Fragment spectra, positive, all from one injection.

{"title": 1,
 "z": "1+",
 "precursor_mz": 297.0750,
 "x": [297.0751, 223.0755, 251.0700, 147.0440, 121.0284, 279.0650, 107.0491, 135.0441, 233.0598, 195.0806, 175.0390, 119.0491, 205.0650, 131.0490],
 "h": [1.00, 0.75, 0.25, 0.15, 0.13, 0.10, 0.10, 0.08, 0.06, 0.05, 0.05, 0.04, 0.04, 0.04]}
Level 3: C17H12O5 | [M+H]+ | O=C1OC(=Cc2ccc(O)cc2)C(=O)C1c1ccc(O)cc1 or isomer. tR 13.9 min.
Peak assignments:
- 297.0751 C17H13O5+ (precursor)
- 279.0650 C17H11O4+ (H2O lost)
- 251.0700 C16H11O3+ (CH2O2 lost)
- 233.0598 C16H9O2+ (CH2O2 + H2O lost)
- 223.0755 C15H11O2+ (C2H2O3 lost)
- 205.0650 C15H9O+ (C2H4O4 lost)
- 195.0806 C14H11O+ (C3H2O4 lost)
- 175.0390 C10H7O3+ (C7H6O2 lost)
- 147.0440 C9H7O2+ (C8H6O3 lost)
- 135.0441 C8H7O2+ (C9H6O3 lost)
- 131.0490 C9H7O+ (C8H6O4 lost)
- 121.0284 C7H5O2+ (C10H8O3 lost)
- 119.0491 C8H7O+ (C9H6O4 lost)
- 107.0491 C7H7O+ (C10H6O4 lost)

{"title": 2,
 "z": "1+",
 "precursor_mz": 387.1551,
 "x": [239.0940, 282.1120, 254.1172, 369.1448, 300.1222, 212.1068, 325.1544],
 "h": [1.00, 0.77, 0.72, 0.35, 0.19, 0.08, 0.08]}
Tentative composition C20H23N2O6+. tR 15.2 min.
Peak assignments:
- 369.1448 C20H21N2O5+ (H2O lost)
- 325.1544 C19H21N2O3+ (CH2O3 lost)
- 300.1222 C17H18NO4+ (C3H5NO2 lost)
- 282.1120 C17H16NO3+ (C3H7NO3 lost)
- 254.1172 C16H16NO2+ (C4H7NO4 lost)
- 239.0940 C15H13NO2+•
- 212.1068 C14H14NO+ (C6H9NO5 lost)

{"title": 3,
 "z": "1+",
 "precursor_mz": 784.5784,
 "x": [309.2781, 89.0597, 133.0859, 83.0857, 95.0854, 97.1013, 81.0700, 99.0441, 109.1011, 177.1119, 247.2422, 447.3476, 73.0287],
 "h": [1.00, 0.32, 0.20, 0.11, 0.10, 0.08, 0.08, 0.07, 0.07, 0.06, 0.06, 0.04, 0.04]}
C40H82NO13+; most likely C40H78O13 as [M+NH4]+. No structure assigned. tR 14.3 min.
Peak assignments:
- 309.2781 C20H37O2+
- 247.2422 C18H31+
- 177.1119 C8H17O4+
- 133.0859 C6H13O3+
- 109.1011 C8H13+
- 99.0441 C5H7O2+
- 97.1013 C7H13+
- 95.0854 C7H11+
- 89.0597 C4H9O2+
- 83.0857 C6H11+
- 81.0700 C6H9+
- 73.0287 C3H5O2+
Possible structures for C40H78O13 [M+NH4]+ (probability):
- CCCCCCCCC=CCCCCCCCC(=O)OCCOCCOCCOCCOCCOCCOCCOCCOCCOCCOCCO (in silico) (0.20)
- something else (0.80)

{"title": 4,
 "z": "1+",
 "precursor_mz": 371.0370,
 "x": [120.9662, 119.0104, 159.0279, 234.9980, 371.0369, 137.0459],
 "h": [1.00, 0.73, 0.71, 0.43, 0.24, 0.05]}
[M+Na]+ of Inosine-5'-monophosphate (C10H13N4O8P); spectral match. O=P(O)(O)OCC1OC(n2cnc3c(O)ncnc32)C(O)C1O. tR 15.6 min.
Peak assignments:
- 371.0369 C10H13N4NaO8P+ (precursor)
- 137.0459 C5H5N4O+
- 119.0104 C5H4NaO2+

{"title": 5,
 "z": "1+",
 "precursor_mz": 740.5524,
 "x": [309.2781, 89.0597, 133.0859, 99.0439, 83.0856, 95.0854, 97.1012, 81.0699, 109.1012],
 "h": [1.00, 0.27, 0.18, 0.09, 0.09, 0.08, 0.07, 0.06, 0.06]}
C38H78NO12+; most likely C38H74O12 as [M+NH4]+. No structure assigned. tR 14.3 min.
Peak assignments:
- 309.2781 C20H37O2+
- 133.0859 C6H13O3+
- 109.1012 C8H13+
- 99.0439 C5H7O2+
- 97.1012 C7H13+
- 95.0854 C7H11+
- 89.0597 C4H9O2+
- 83.0856 C6H11+
- 81.0699 C6H9+
Possible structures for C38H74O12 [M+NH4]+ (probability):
- CCCCCCCCC=CCCCCCCCC(=O)OCCOCCOCCOCCOCCOCCOCCOCCOCCOCCO (in silico) (0.22)
- something else (0.78)

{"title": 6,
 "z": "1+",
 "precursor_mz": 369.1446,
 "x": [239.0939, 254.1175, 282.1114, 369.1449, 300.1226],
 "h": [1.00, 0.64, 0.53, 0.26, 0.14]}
Tentative composition C20H21N2O5+. Another ion of the same compound would help confirm this. tR 15.1 min.
Peak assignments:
- 369.1449 C20H21N2O5+ (precursor)
- 300.1226 C17H18NO4+ (C3H3NO lost)
- 282.1114 C17H16NO3+ (C3H5NO2 lost)
- 254.1175 C16H16NO2+ (C4H5NO3 lost)
- 239.0939 C15H13NO2+•

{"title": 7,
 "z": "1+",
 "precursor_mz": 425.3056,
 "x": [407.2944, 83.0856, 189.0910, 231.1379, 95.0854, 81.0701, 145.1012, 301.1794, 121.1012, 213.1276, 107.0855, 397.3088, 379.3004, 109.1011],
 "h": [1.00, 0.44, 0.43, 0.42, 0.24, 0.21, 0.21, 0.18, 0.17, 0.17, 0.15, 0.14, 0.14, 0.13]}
The ion is C28H41O3+. tR 13.8 min.
Peak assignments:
- 407.2944 C28H39O2+ (H2O lost)
- 397.3088 C27H41O2+ (CO lost)
- 379.3004 C27H39O+ (CH2O2 lost)
- 301.1794 C19H25O3+ (C9H16 lost)
- 231.1379 C15H19O2+ (C13H22O lost)
- 213.1276 C15H17O+
- 189.0910 C12H13O2+
- 145.1012 C11H13+
- 121.1012 C9H13+
- 109.1011 C8H13+
- 107.0855 C8H11+
- 95.0854 C7H11+
- 83.0856 C6H11+
- 81.0701 C6H9+

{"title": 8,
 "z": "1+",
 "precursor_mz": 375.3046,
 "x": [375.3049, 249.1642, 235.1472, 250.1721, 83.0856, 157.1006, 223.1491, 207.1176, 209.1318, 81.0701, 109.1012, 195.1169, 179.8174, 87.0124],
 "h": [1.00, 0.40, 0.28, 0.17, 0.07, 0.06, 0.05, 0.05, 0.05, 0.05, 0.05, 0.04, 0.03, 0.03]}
The ion is C28H39+. tR 14.6 min.
Peak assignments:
- 375.3049 C28H39+ (precursor)
- 250.1721 C19H22+•
- 249.1642 C19H21+ (C9H18 lost)
- 235.1472 C18H19+ (C10H20 lost)
- 223.1491 C17H19+ (C11H20 lost)
- 209.1318 C16H17+ (C12H22 lost)
- 207.1176 C16H15+ (C12H24 lost)
- 195.1169 C15H15+ (C13H24 lost)
- 157.1006 C12H13+
- 109.1012 C8H13+
- 83.0856 C6H11+
- 81.0701 C6H9+

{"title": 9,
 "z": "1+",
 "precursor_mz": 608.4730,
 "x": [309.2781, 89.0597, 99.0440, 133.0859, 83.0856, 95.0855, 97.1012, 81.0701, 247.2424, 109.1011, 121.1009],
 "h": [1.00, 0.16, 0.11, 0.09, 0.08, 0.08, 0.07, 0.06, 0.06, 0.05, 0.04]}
C32H66NO9+; most likely C32H62O9 as [M+NH4]+. No structure assigned. tR 14.4 min.
Peak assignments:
- 309.2781 C20H37O2+
- 247.2424 C18H31+
- 121.1009 C9H13+
- 109.1011 C8H13+
- 99.0440 C5H7O2+
- 97.1012 C7H13+
- 95.0855 C7H11+
- 83.0856 C6H11+
- 81.0701 C6H9+
Possible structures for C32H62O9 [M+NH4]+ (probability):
- CCCCCCCCC=CCCCCCCCC(=O)OCCOCCOCCOCCOCCOCCOCCO (in silico) (0.21)
- something else (0.79)

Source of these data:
Organism: Ampelomyces
MS platform: Q Exactive
Study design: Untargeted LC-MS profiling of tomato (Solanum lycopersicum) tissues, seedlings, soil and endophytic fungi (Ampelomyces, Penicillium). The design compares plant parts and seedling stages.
Sample metadata: material: fungal Mycelia; extract: methanol-water (1:1); method: Scherzo column, positive ESI, Q Exactive
Project: Tomato Endophyte Positive Mode
Repository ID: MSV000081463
